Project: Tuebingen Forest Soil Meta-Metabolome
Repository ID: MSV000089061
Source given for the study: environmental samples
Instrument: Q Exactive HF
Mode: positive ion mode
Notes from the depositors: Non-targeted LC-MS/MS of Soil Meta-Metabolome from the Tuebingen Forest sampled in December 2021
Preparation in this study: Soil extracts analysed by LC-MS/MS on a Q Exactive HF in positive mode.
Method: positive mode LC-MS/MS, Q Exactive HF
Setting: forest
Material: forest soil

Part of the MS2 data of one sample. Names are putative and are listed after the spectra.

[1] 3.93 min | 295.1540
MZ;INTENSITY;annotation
74.0970;0.48;
81.0704;0.31;C6H9+
93.0704;0.33;C7H9+
95.0859;0.34;C7H11+
99.0444;0.29;C5H7O2+
105.0702;0.28;C8H9+
107.0858;0.39;C8H11+
119.0857;0.38;C9H11+
121.1013;0.43;
123.0806;0.24;
133.1012;0.25;
135.0806;0.23;
145.1012;0.41;
147.0805;0.22;
147.1168;0.22;C11H15+
149.0961;0.23;
157.1013;0.30;C12H13+
159.1168;0.40;
161.0960;0.25;C11H13O+
161.1326;0.25;C12H17+
163.1118;0.22;C11H15O+
171.1168;0.35;C13H15+
173.0962;0.29;C12H13O+
175.1117;0.31;C12H15O+
185.1325;0.36;C14H17+
189.1275;0.39;C13H17O+
195.1176;0.28;C15H15+
203.1430;0.45;C14H19O+
213.1274;0.33;C15H17O+
217.1222;0.37;C14H17O2+
231.1379;1.00;C15H19O2+
249.1475;0.31;
251.1423;0.29;
259.1326;0.24;C16H19O3+
277.1437;0.49;C16H21O4+
295.1557;0.33;C16H23O5+ precursor
[2] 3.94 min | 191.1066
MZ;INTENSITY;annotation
55.0186;0.12;C3H3O+
67.0549;0.20;C5H7+
69.0705;0.13;C5H9+
71.0498;0.12;C4H7O+
79.0548;0.24;C6H7+
81.0704;0.24;C6H9+
91.0547;0.30;C7H7+
93.0703;0.46;C7H9+
95.0496;0.14;C6H7O+
95.0859;0.16;C7H11+
97.0651;0.12;C6H9O+
105.0702;0.60;C8H9+
107.0495;0.18;C7H7O+
107.0858;0.70;C8H11+
109.0651;0.16;C7H9O+
117.0701;0.18;C9H9+
119.0857;0.51;C9H11+
121.0650;0.19;C8H9O+
121.1013;0.37;
123.0807;0.12;
131.0856;0.47;
133.1012;0.70;
135.0805;0.28;
135.1169;0.45;C10H15+
145.1012;0.67;
147.0804;0.26;
147.1168;0.59;C11H15+
149.0962;0.28;
152.0704;0.36;
163.0757;0.20;C10H11O2+
163.1116;0.73;C11H15O+
165.1276;0.18;
173.0961;0.40;C12H13O+
175.1118;0.20;
175.1481;0.15;
191.1065;1.00;C12H15O2+ precursor
[3] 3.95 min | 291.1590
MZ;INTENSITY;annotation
81.0704;0.17;C6H9+
93.0704;0.19;C7H9+
95.0860;0.16;C7H11+
97.0652;0.25;C6H9O+
99.0445;0.14;C5H7O2+
101.0601;0.55;C5H9O2+
105.0702;0.19;C8H9+
107.0859;0.20;C8H11+
119.0857;0.16;C9H11+
121.0650;0.16;C8H9O+
135.0805;0.20;
137.0597;0.18;C8H9O2+
143.0854;0.15;C11H11+
145.1012;0.19;
147.1169;0.20;C11H15+
157.1012;0.19;C12H13+
159.1169;0.32;
163.0754;0.26;C10H11O2+
169.1011;0.17;C13H13+
171.1169;0.19;C13H15+
173.0962;0.14;C12H13O+
175.1117;0.32;C12H15O+
185.1325;0.27;C14H17+
187.1116;0.24;C13H15O+
189.0911;0.20;C12H13O2+
199.1479;0.28;C15H19+
201.1274;0.14;C14H17O+
209.1328;0.22;C16H17+
217.1590;0.22;C15H21O+
227.1429;1.00;C16H19O+
228.1468;0.21;
229.1226;0.15;C15H17O2+
245.1535;0.85;C16H21O2+
246.1568;0.19;
273.1482;0.26;C17H21O3+
291.1582;0.74;C17H23O4+ precursor
[4] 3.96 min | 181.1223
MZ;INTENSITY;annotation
55.0186;0.36;C3H3O+
55.0550;0.17;C4H7+
56.0502;0.23;
57.0342;0.19;C3H5O+
67.0549;0.38;C5H7+
69.0705;0.20;C5H9+
71.0498;0.15;C4H7O+
72.9378;0.14;
79.0548;0.36;C6H7+
81.0704;0.42;C6H9+
83.0497;0.44;C5H7O+
83.0861;0.15;C6H11+
91.0548;0.17;C7H7+
93.0703;0.67;C7H9+
95.0496;0.20;C6H7O+
95.0860;0.37;C7H11+
97.0652;0.36;C6H9O+
99.0445;0.18;C5H7O2+
105.0702;0.15;C8H9+
107.0859;0.44;C8H11+
109.0651;0.16;C7H9O+
109.1015;0.29;C8H13+
111.0808;0.57;C7H11O+
113.9639;0.32;
119.0857;0.31;C9H11+
121.1014;1.00;
123.0806;0.35;
125.0599;0.14;C7H9O2+
135.0805;0.26;
135.1169;0.33;C10H15+
137.0962;0.31;C9H13O+
145.1011;0.19;
155.0852;0.13;
163.1117;0.42;C11H15O+
165.0910;0.22;C10H13O2+
181.1222;0.49;C11H17O2+ precursor
[5] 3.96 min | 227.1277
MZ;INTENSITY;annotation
55.0185;0.19;C3H3O+
67.0548;0.36;C5H7+
69.0705;0.18;C5H9+
81.0704;0.31;C6H9+
83.0497;0.42;C5H7O+
93.0703;0.32;C7H9+
95.0859;0.30;C7H11+
97.0652;0.18;C6H9O+
107.0858;0.27;C8H11+
109.1014;0.25;C8H13+
111.0443;1.00;C6H7O2+
111.0807;0.30;C7H11O+
119.0857;0.17;C9H11+
121.1013;0.34;
131.0856;0.20;
135.1169;0.30;C10H15+
143.0856;0.20;C11H11+
145.1012;0.32;
153.1272;0.39;C10H17O+
155.0854;0.19;C12H11+
157.1011;0.29;
159.0441;0.22;
159.0805;0.19;C11H11O+
163.1117;0.52;C11H15O+
169.1010;0.18;
171.0804;0.37;
171.1167;0.31;
173.0961;0.31;C12H13O+
181.1223;0.60;C11H17O2+
183.1168;0.34;
185.0960;0.29;
185.1331;0.20;
187.0753;0.25;
191.1066;0.23;C12H15O2+
201.0912;0.21;
201.1270;0.24;
[6] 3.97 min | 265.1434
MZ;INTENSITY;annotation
71.0498;0.35;C4H7O+
81.0704;0.54;C6H9+
85.0653;0.53;C5H9O+
93.0704;0.75;C7H9+
95.0860;0.49;C7H11+
99.0444;0.73;C5H7O2+
105.0702;0.51;C8H9+
107.0858;0.59;C8H11+
109.0651;0.44;C7H9O+
109.1015;0.33;C8H13+
119.0857;0.70;C9H11+
121.0650;0.32;C8H9O+
121.1013;0.75;
123.0806;0.42;
131.0855;0.38;
133.1013;0.52;
135.0805;0.43;
137.0962;0.36;C9H13O+
145.1012;0.59;
147.0803;0.33;
147.1168;0.37;C11H15+
149.0961;0.35;
159.1168;0.68;
161.0962;0.57;C11H13O+
163.1117;0.45;C11H15O+
173.1326;0.49;C13H17+
175.1118;0.41;C12H15O+
177.1275;0.39;C12H17O+
187.1118;0.35;C13H15O+
201.1273;0.49;C14H17O+
203.1428;0.42;C14H19O+
205.1221;0.75;C13H17O2+
207.1001;0.34;
219.1379;0.77;C14H19O2+
247.1325;1.00;C15H19O3+
265.1435;0.76;C15H21O4+ precursor
[7] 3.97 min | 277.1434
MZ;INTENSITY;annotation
81.0704;0.23;C6H9+
93.0703;0.16;C7H9+
95.0859;0.16;C7H11+
105.0702;0.19;C8H9+
107.0858;0.36;C8H11+
109.0286;0.19;
119.0857;0.21;C9H11+
121.1013;0.16;
131.0857;0.15;
133.1012;0.15;
135.0805;0.14;
143.0855;0.16;C11H11+
145.1012;0.21;
147.0804;0.18;
149.0597;0.21;C9H9O2+
151.0753;0.16;C9H11O2+
157.1011;0.20;C12H13+
159.1167;0.26;
161.0597;0.18;C10H9O2+
161.0961;0.15;C11H13O+
161.1326;0.13;C12H17+
171.1167;0.23;C13H15+
173.0961;0.16;C12H13O+
173.1325;0.14;
175.0754;0.14;C11H11O2+
185.1324;0.29;C14H17+
187.1119;0.17;C13H15O+
189.1273;0.24;C13H17O+
203.1430;0.33;C14H19O+
213.1272;0.52;C15H17O+
215.1428;0.22;C15H19O+
217.1222;0.15;C14H17O2+
231.1378;1.00;C15H19O2+
232.1413;0.19;
233.1171;0.13;
277.1434;0.45;C16H21O4+ precursor
[8] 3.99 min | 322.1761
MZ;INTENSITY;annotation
67.0548;0.02;
69.0705;0.02;
74.0970;0.08;C4H12N+
79.0548;0.05;C6H7+
81.0704;0.04;
83.0497;0.02;
93.0703;0.07;C7H9+
95.0859;0.04;C7H11+
97.0650;0.02;
99.0444;0.02;
105.0702;0.03;
107.0858;0.07;C8H11+
109.0651;0.03;
119.0856;0.03;
120.0557;1.00;C6H6N3+
121.0585;0.05;
121.1013;0.13;
123.0805;0.03;
131.0856;0.04;
135.0804;0.02;
137.0597;0.03;
145.1011;0.02;
149.0960;0.05;
159.1167;0.02;
167.1065;0.03;
171.1169;0.02;
213.1273;0.02;
215.1068;0.02;
217.1224;0.02;
231.1378;0.03;
259.1327;0.03;
277.1437;0.03;
286.1546;0.22;
287.1591;0.06;
304.1648;0.08;
305.1713;0.02;
[9] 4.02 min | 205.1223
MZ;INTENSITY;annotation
69.0341;0.03;C4H5O+
79.0548;0.02;C6H7+
81.0704;0.04;C6H9+
91.0547;0.04;C7H7+
93.0703;0.04;C7H9+
95.0859;0.03;C7H11+
105.0702;0.09;C8H9+
107.0858;0.06;C8H11+
109.0650;0.02;C7H9O+
117.0701;0.03;C9H9+
119.0857;0.09;C9H11+
121.0653;0.03;C8H9O+
121.1013;0.04;
123.0806;0.03;
123.1169;0.03;C9H15+
131.0856;0.04;
133.1012;0.06;
135.0805;0.03;
143.0855;0.03;C11H11+
145.0649;0.03;C10H9O+
145.1012;0.07;
147.0805;0.05;
147.1168;0.12;C11H15+
149.0961;0.06;
159.0806;0.03;C11H11O+
159.1168;0.09;
161.0597;0.02;C10H9O2+
161.0962;0.06;C11H13O+
161.1324;0.10;C12H17+
163.0755;0.03;C10H11O2+
163.1117;0.03;C11H15O+
177.1273;0.03;C12H17O+
187.1118;0.03;C13H15O+
189.0910;0.03;C12H13O2+
189.1273;0.04;
205.1221;1.00;C13H17O2+ precursor
[10] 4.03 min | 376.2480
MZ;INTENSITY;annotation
74.0970;1.00;C4H12N+
81.0704;0.21;C6H9+
93.0703;0.24;C7H9+
95.0859;0.28;C7H11+
97.0651;0.17;C6H9O+
107.0858;0.35;C8H11+
109.0651;0.23;C7H9O+
109.1015;0.24;C8H13+
119.0856;0.28;C9H11+
121.1013;0.28;
123.0805;0.21;
131.0856;0.44;
133.1011;0.27;
135.0805;0.25;
137.0597;0.20;C8H9O2+
145.1011;0.46;
147.0806;0.20;
147.1168;0.18;C11H15+
149.0959;0.47;
157.1012;0.21;C12H13+
159.1167;0.20;
161.0959;0.19;C11H13O+
163.0752;0.18;C10H11O2+
171.1165;0.26;C13H15+
173.0962;0.20;C12H13O+
213.1633;0.18;C16H21+
253.1924;0.28;
269.1508;0.23;
276.1953;0.27;
297.1454;0.20;
299.1998;0.73;
300.2027;0.21;
315.1555;0.24;
318.2070;0.23;C19H28NO3+
361.1635;0.24;
376.2455;0.23;C22H34NO4+ precursor
[11] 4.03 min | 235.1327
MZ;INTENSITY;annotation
81.0704;0.14;C6H9+
93.0704;0.16;C7H9+
95.0859;0.13;C7H11+
105.0702;0.19;C8H9+
107.0494;0.16;
107.0858;0.23;C8H11+
109.0650;0.12;C7H9O+
119.0857;0.24;C9H11+
121.0650;0.12;C8H9O+
121.1013;0.18;
123.0805;0.11;
131.0856;0.13;
133.1012;0.22;
135.0804;0.12;
145.1011;0.16;
147.0804;0.12;
147.1167;0.19;C11H15+
149.0962;0.13;
159.1168;0.16;
161.0962;0.14;C11H13O+
161.1324;0.14;C12H17+
171.1169;0.15;C13H15+
173.0960;0.11;C12H13O+
173.1326;0.12;C13H17+
175.1116;0.20;C12H15O+
177.0911;0.10;C11H13O2+
177.1273;0.14;C12H17O+
189.1273;1.00;C13H17O+
190.1308;0.15;
191.1065;0.28;C12H15O2+
191.1432;0.12;C13H19O+
205.1222;0.57;C13H17O2+
217.1222;0.76;C14H17O2+
218.1257;0.13;
219.1381;0.12;
235.1326;0.22;C14H19O3+ precursor
[12] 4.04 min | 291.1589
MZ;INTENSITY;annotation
81.0704;0.45;C6H9+
93.0703;0.55;C7H9+
95.0860;0.48;C7H11+
105.0702;0.42;C8H9+
107.0858;0.69;C8H11+
109.1015;0.40;C8H13+
119.0857;0.49;C9H11+
121.0651;0.39;C8H9O+
121.1014;0.48;
131.0856;0.36;
133.1012;0.44;
135.0805;0.58;
139.0391;0.37;C7H7O3+
145.1012;0.50;
147.0805;0.48;
153.0910;0.49;C9H13O2+
157.1013;0.44;C12H13+
159.1168;0.60;
161.0961;0.37;C11H13O+
163.0753;0.36;C10H11O2+
171.1168;0.41;C13H15+
173.0963;0.40;C12H13O+
175.1118;0.63;C12H15O+
185.1325;0.38;C14H17+
187.1118;0.49;C13H15O+
189.0546;0.77;C11H9O3+
199.1121;0.35;C14H15O+
201.1275;0.37;C14H17O+
227.1425;0.71;
229.1218;0.46;
229.1580;0.36;
245.1170;0.35;C15H17O3+
245.1530;0.73;
247.1323;0.41;
273.1480;0.36;
291.1583;1.00;C17H23O4+ precursor
[13] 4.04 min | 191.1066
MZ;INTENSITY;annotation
69.0341;0.04;C4H5O+
79.0548;0.05;C6H7+
81.0704;0.06;C6H9+
91.0547;0.10;C7H7+
93.0703;0.12;C7H9+
95.0495;0.05;C6H7O+
95.0859;0.05;C7H11+
105.0702;0.19;C8H9+
107.0495;0.05;C7H7O+
107.0858;0.14;C8H11+
109.0288;0.04;C6H5O2+
109.0650;0.06;C7H9O+
117.0701;0.06;C9H9+
119.0857;0.14;C9H11+
121.0649;0.08;C8H9O+
121.1013;0.10;
131.0856;0.10;
133.1012;0.19;
135.0441;0.06;C8H7O2+
135.0805;0.11;
135.1169;0.07;C10H15+
145.0651;0.04;C10H9O+
145.1011;0.29;
147.0805;0.09;
147.1168;0.23;C11H15+
149.0598;0.04;C9H9O2+
149.0962;0.11;
152.0703;0.13;
158.0724;0.04;C11H10O+•
163.0759;0.04;C10H11O2+
163.1116;0.15;C11H15O+
165.1274;0.04;
173.0960;0.19;C12H13O+
175.0755;0.04;C11H11O2+
175.1119;0.08;
191.1065;1.00;C12H15O2+ precursor
[14] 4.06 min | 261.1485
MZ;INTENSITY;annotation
81.0704;0.29;C6H9+
93.0703;0.27;C7H9+
95.0859;0.30;C7H11+
105.0702;0.38;C8H9+
107.0858;0.30;C8H11+
119.0857;0.41;C9H11+
131.0856;0.36;
133.1012;0.27;
135.0806;0.26;
143.0855;0.34;C11H11+
145.1012;0.42;
147.0805;0.28;
147.1169;0.27;C11H15+
157.1013;0.38;C12H13+
159.0805;0.38;C11H11O+
159.1168;0.41;
161.0961;0.33;C11H13O+
171.1168;0.53;C13H15+
173.0961;0.37;C12H13O+
173.1325;0.42;C13H17+
175.0755;0.23;C11H11O2+
175.1118;0.43;C12H15O+
187.0754;0.76;C12H11O2+
187.1116;0.27;C13H15O+
189.1274;0.36;C13H17O+
199.1118;0.34;C14H15O+
201.0916;0.26;C13H13O2+
201.1271;0.32;C14H17O+
203.1066;0.43;C13H15O2+
215.1066;0.35;C14H15O2+
215.1427;0.42;C15H19O+
217.1222;0.71;C14H17O2+
243.0651;0.23;
243.1376;0.30;C16H19O2+
245.1169;0.39;C15H17O3+
261.1482;1.00;C16H21O3+ precursor
[15] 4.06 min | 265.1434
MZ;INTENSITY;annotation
81.0705;0.37;C6H9+
93.0704;0.45;C7H9+
95.0860;0.40;C7H11+
99.0444;0.31;
105.0702;0.41;C8H9+
107.0858;0.66;C8H11+
109.0652;0.28;C7H9O+
119.0857;0.62;C9H11+
121.0650;0.26;C8H9O+
121.1014;0.35;
123.0807;0.26;
131.0857;0.31;
133.1013;0.42;
135.0805;0.27;
135.1169;1.00;C10H15+
137.0961;0.30;
145.1013;0.41;
147.0805;0.34;
147.1169;0.35;C11H15+
149.0962;0.26;
159.1169;0.64;
161.0961;0.37;
161.1325;0.25;
173.1325;0.47;C13H17+
175.1118;0.46;C12H15O+
177.1275;0.41;C12H17O+
187.1119;0.25;C13H15O+
201.1273;0.49;C14H17O+
203.1069;0.38;C13H15O2+
203.1427;0.39;
205.1221;0.57;C13H17O2+
219.1381;0.64;C14H19O2+
231.1013;0.32;
231.1376;0.26;
247.1326;0.42;C15H19O3+
265.1420;0.53;C15H21O4+ precursor
[16] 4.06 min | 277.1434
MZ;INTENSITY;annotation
81.0704;0.32;C6H9+
93.0703;0.29;C7H9+
95.0860;0.41;C7H11+
105.0702;0.34;C8H9+
107.0858;0.70;C8H11+
119.0857;0.45;C9H11+
121.1013;0.33;
131.0856;0.33;
133.1013;0.31;
135.0804;0.30;
143.0855;0.26;C11H11+
145.1011;0.43;
147.0804;0.26;
149.0961;0.27;
157.1012;0.35;C12H13+
159.0804;0.25;C11H11O+
159.1168;0.69;
161.0961;0.26;C11H13O+
167.1066;0.62;C10H15O2+
171.1167;0.39;C13H15+
173.0962;0.31;C12H13O+
173.1325;0.32;C13H17+
175.1117;0.35;C12H15O+
185.1325;0.27;C14H17+
187.1117;0.32;C13H15O+
189.1273;0.33;C13H17O+
203.1069;0.43;C13H15O2+
213.1273;0.36;C15H17O+
215.1065;0.30;C14H15O2+
215.1427;0.48;C15H19O+
217.1222;0.36;C14H17O2+
231.1377;0.72;C15H19O2+
233.1168;0.26;C14H17O3+
233.1533;0.35;C15H21O2+
261.1487;0.46;
277.1429;1.00;C16H21O4+ precursor
[17] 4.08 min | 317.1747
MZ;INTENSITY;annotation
81.0704;0.54;C6H9+
85.0653;0.39;C5H9O+
93.0703;0.48;C7H9+
95.0860;0.63;C7H11+
105.0702;0.45;C8H9+
107.0858;0.68;C8H11+
109.1014;0.40;C8H13+
119.0857;0.55;C9H11+
121.1013;0.47;
123.0806;0.40;
133.1012;0.46;
135.0805;0.51;
145.1012;0.56;
147.0805;0.57;
149.0962;0.47;
157.1012;0.52;C12H13+
159.1168;0.52;
161.0960;0.45;C11H13O+
163.0753;0.40;C10H11O2+
167.0339;1.00;C8H7O4+
171.1166;0.49;C13H15+
173.0961;0.45;C12H13O+
175.1117;0.39;C12H15O+
185.0961;0.40;C13H13O+
185.1325;0.39;C14H17+
187.1116;0.46;C13H15O+
199.1120;0.41;C14H15O+
213.1274;0.52;C15H17O+
227.1061;0.49;
227.1424;0.41;
229.1218;0.44;
255.1372;0.39;
271.1686;0.41;
273.1477;0.44;
301.1790;0.40;
317.1739;0.87;C19H25O4+ precursor
[18] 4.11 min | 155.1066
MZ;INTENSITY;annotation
55.0549;0.08;C4H7+
57.0342;0.04;C3H5O+
67.0549;0.29;C5H7+
69.0341;0.06;C4H5O+
69.0705;0.08;C5H9+
71.0498;0.19;C4H7O+
72.9377;0.05;
81.0704;0.06;C6H9+
85.0289;0.04;
85.0653;0.03;
91.0547;0.04;C7H7+
93.0704;0.12;C7H9+
95.0497;0.04;
95.0859;1.00;C7H11+
96.0893;0.08;
97.0652;0.05;C6H9O+
99.0444;0.07;C5H7O2+
106.9923;0.05;
109.0650;0.02;
109.1015;0.31;C8H13+
110.1047;0.03;
111.0807;0.03;
113.0601;0.03;
113.9640;0.06;
119.0857;0.06;C9H11+
125.0027;0.07;
128.0709;0.02;
129.0701;0.03;
131.9743;0.02;
137.0961;0.10;C9H13O+
142.0777;0.06;
155.1068;0.03;C9H15O2+ precursor

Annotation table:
1 (295.1540): Likely formula C16H22O5 ([M+H]+, ion C16H23O5+). Estimated probability 0.95.
2 (191.1066): Ion formula C12H15O2+; adduct and structure open. Estimated probability 1.00.
3 (291.1590): Ion formula C17H23O4+; adduct and structure open. Estimated probability 1.00.
4 (181.1223): Ion formula C11H17O2+; adduct and structure open. Estimated probability 1.00. Co-elutes with 5, which gives this ion as a fragment: possibly formed in the source.
5 (227.1277): Ion formula C12H19O4+; adduct and structure open. Estimated probability 0.99.
6 (265.1434): Ion formula C15H21O4+; adduct and structure open.
Candidates for C15H22O5 [M+H-H2O]+, with the chance of each: artemisinin, CC1CCC2C(C)C(=O)OC3OC4(C)CCC1C32OO4 (16%) | none of these (84%)
7 (277.1434): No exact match. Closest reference: parthenolide, C=C1C(=O)OC2C1CCC(C)=CCCC1(C)OC21 ([M+H]+ 249.1485), shifted by +27.9949 (+CO). Ion C16H21O4+, neutral C16H20O4. The link is tentative. May be an in-source fragment of 1.
8 (322.1761): Best ion formula, uncertain: C16H24N3O4+.
9 (205.1223): Ion formula C13H17O2+; adduct and structure open.
10 (376.2480): Ion formula C22H34NO4+; adduct and structure open. Estimated probability 1.00.
11 (235.1327): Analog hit: artemisinin | CC1CCC2C(C)C(=O)OC3OC4(C)CCC1C32OO4 | [M+H-H2O]+ | delta -30.0106 | -CH2O. That gives C14H19O3+. The scaffold is a hypothesis.
12 (291.1589): Ion formula C17H23O4+; adduct and structure open. Estimated probability 1.00.
13 (191.1066): Ion formula C12H15O2+; adduct and structure open.
14 (261.1485): Ion formula C16H21O3+; adduct and structure open.
15 (265.1434): [M+H]+ of C15H20O4. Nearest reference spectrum Burrodin, CC12CC3C(=C)C(=O)OC3CC(C)C1C(O)CC2=O; the fit is partial, so an isomer is as likely. The isomer CC(C(=O)O)=C1CCC2(C)CCC(=O)C(C)C2C1=O fits about as well. Compound class: Lipids and lipid-like molecules / Prenol lipids.
16 (277.1434): Ion formula C16H21O4+; adduct and structure open. Estimated probability 1.00.
17 (317.1747): Ion formula C19H25O4+; adduct and structure open.
18 (155.1066): Likely formula C9H14O2 ([M+H]+, ion C9H15O2+).
Candidates for C9H14O2 [M+H]+, with the chance of each: 5-pent-1-enyloxolan-2-one, CCCC=CC1CCC(=O)O1 (21%) | none of these (79%)
